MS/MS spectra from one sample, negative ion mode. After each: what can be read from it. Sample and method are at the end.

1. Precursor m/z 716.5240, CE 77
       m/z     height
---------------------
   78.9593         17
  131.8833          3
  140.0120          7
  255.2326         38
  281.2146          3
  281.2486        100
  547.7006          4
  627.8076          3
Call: Fragments are those of a phosphatidylethanolamine. Mass fits PE 16:0_18:1, C39H76NO8P, as [M-H]-. Retention 4.2 min.
Annotated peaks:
78.9593 = O3P-
140.0120 = C2H7NO4P-
255.2326 = C16H31O2-
281.2486 = C18H33O2-

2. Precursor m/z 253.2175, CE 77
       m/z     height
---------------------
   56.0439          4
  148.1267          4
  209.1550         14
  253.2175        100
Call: The ion is C16H29O2-. Possibly formed in the source. Retention 4.2 min.
Annotated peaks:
148.1267 = C11H16-•
209.1550 = C13H21O2-
253.2175 = precursor

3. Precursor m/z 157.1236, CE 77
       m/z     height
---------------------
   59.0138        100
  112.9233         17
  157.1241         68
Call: C9H17O2-; most likely C9H18O2 as [M-H]-. No structure assigned. Retention 4.2 min.
Possible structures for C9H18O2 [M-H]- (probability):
3-ethyl-3,4-dimethylpentanoic acid, CCC(C)(CC(=O)O)C(C)C 0.04
3,5,5-trimethyl-hexanoic acid, CC(CC(=O)O)CC(C)(C)C 0.04
Heptyl acetate, CCCCCCCOC(C)=O 0.04
something else 0.88
Annotated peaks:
59.0138 = C2H3O2-
157.1241 = precursor

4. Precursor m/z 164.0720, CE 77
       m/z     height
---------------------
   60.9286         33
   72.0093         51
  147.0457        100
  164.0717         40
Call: [M-H]- of C9H11NO2: Phenylalanine, NC(Cc1ccccc1)C(=O)O. Retention 4.2 min.
Possible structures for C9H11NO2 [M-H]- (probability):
Phenylalanine, NC(Cc1ccccc1)C(=O)O 0.93
something else 0.07
Annotated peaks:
72.0093 = C2H2NO2-
147.0457 = C9H7O2-
164.0717 = precursor

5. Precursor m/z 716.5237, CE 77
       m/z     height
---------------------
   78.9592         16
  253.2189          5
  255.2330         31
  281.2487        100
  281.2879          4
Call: C39H75NO8P-; most likely C39H76NO8P as [M-H]-. No structure assigned. Retention 4.3 min.
Annotated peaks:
78.9592 = O3P-
255.2330 = C16H31O2-
281.2487 = C18H33O2-

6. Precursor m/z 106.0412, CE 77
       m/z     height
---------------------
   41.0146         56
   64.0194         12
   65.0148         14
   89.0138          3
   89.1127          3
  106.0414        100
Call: The ion is C5H4N3-. Retention 4.3 min.
Annotated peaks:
64.0194 = C4H2N-
65.0148 = C3HN2-
106.0414 = precursor

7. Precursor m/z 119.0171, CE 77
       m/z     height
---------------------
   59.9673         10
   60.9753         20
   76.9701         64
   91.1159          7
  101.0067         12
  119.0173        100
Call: Tentative composition C4H7O2S-. Retention 4.3 min.
Annotated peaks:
60.9753 = CHOS-
76.9701 = CHO2S-
101.0067 = C4H5OS-
119.0173 = precursor

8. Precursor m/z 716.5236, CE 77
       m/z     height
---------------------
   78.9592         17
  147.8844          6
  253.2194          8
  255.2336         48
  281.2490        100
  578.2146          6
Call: C39H75NO8P-; most likely C39H76NO8P as [M-H]-. No structure assigned. Retention 4.4 min.
Annotated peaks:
78.9592 = O3P-
255.2336 = C16H31O2-
281.2490 = C18H33O2-

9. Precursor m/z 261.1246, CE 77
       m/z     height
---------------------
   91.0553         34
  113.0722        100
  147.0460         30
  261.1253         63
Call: The ion is C14H17N2O3-. Retention 4.4 min.
Annotated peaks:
91.0553 = C7H7-
113.0722 = C5H9N2O-
147.0460 = C9H7O2-
261.1253 = precursor

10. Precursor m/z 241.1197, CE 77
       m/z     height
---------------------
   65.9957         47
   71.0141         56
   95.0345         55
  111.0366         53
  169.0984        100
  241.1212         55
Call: The ion is C11H17N2O4-. Retention 4.5 min.
Annotated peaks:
71.0141 = C3H3O2-
95.0345 = C2H7O4-
169.0984 = C8H13N2O2-
241.1212 = precursor

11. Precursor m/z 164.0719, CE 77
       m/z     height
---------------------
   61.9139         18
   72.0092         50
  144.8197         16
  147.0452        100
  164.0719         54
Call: [M-H]- of C9H11NO2: Phenylalanine, NC(Cc1ccccc1)C(=O)O. Retention 4.5 min.
Possible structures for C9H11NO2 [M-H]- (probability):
Phenylalanine, NC(Cc1ccccc1)C(=O)O 0.91
something else 0.09
Annotated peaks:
72.0092 = C2H2NO2-
147.0452 = C9H7O2-
164.0719 = precursor

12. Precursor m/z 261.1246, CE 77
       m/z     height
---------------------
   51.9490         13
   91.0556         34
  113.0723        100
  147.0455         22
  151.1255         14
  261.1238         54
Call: The ion is C14H17N2O3-. Retention 4.5 min.
Annotated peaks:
91.0556 = C7H7-
113.0723 = C5H9N2O-
147.0455 = C9H7O2-
261.1238 = precursor

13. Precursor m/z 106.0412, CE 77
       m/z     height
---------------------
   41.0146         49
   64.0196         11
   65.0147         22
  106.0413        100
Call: The ion is C5H4N3-. Retention 4.6 min.
Annotated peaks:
64.0196 = C4H2N-
65.0147 = C3HN2-
106.0413 = precursor

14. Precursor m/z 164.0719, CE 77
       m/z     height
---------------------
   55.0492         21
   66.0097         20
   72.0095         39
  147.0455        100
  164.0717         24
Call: C9H10NO2-; most likely C9H11NO2 as [M-H]-. No structure assigned. Retention 4.6 min.
Possible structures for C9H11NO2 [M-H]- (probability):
Phenylalanine, NC(Cc1ccccc1)C(=O)O 0.41
something else 0.59
Annotated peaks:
72.0095 = C2H2NO2-
147.0455 = C9H7O2-
164.0717 = precursor

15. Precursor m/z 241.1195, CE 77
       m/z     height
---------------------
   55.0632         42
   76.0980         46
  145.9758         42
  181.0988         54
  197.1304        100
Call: The ion is C11H17N2O4-. Class: Carboxylic acids and derivatives. Retention 4.6 min.
Annotated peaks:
181.0988 = C9H13N2O2-
197.1304 = C10H17N2O2-

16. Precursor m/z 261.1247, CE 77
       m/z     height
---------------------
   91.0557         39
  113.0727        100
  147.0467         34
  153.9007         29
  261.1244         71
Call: The ion is C14H17N2O3-. Retention 4.6 min.
Annotated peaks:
91.0557 = C7H7-
113.0727 = C5H9N2O-
261.1244 = precursor

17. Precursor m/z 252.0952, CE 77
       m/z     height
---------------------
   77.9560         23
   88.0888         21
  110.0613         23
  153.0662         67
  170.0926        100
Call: No confident match or formula. Retention 4.7 min.

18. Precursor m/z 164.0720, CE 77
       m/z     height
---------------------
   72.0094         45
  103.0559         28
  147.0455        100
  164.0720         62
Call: [M-H]- of C9H11NO2: Phenylalanine, NC(Cc1ccccc1)C(=O)O. Retention 4.7 min.
Possible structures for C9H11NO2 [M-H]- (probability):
Phenylalanine, NC(Cc1ccccc1)C(=O)O 0.97
something else 0.03
Annotated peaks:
72.0094 = C2H2NO2-
103.0559 = C8H7-
147.0455 = C9H7O2-
164.0720 = precursor

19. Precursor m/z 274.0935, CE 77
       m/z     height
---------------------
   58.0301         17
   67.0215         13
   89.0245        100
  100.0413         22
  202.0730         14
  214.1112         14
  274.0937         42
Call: C11H16NO7-; most likely C11H17NO7 as [M-H]-. No structure assigned. Retention 4.7 min.
Possible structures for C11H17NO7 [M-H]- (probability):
CC(O)=NC1C2OCC(O2)C(O)C1OC(C)C(=O)O 0.43
CC(=O)NC1C2COC(O2)C(O)C1OC(C)C(=O)O 0.06
something else 0.51
Annotated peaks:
58.0301 = C2H4NO-
89.0245 = C3H5O3-
100.0413 = C4H6NO2-
202.0730 = C8H12NO5-
274.0937 = precursor

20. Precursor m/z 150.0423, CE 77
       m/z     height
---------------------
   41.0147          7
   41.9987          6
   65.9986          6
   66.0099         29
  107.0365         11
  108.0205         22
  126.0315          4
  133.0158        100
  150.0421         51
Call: Neutral formula C5H5N5O ([M-H]-); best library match guanine, SMILES Nc1nc(=O)c2[nH]cnc2[nH]1. Retention 4.8 min.
Annotated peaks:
107.0365 = C4H3N4-
108.0205 = C4H2N3O-
150.0421 = precursor

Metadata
Species: Escherichia coli
Mass spectrometer: Thermo Orbitrap Exploris 240
Preparation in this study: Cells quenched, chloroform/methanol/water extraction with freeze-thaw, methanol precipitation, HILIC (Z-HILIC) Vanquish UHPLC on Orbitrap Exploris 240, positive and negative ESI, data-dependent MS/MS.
This injection: dose: 4x MIC; time: 4 h; strain: clinical isolate; material: bacterial cell pellet
Study: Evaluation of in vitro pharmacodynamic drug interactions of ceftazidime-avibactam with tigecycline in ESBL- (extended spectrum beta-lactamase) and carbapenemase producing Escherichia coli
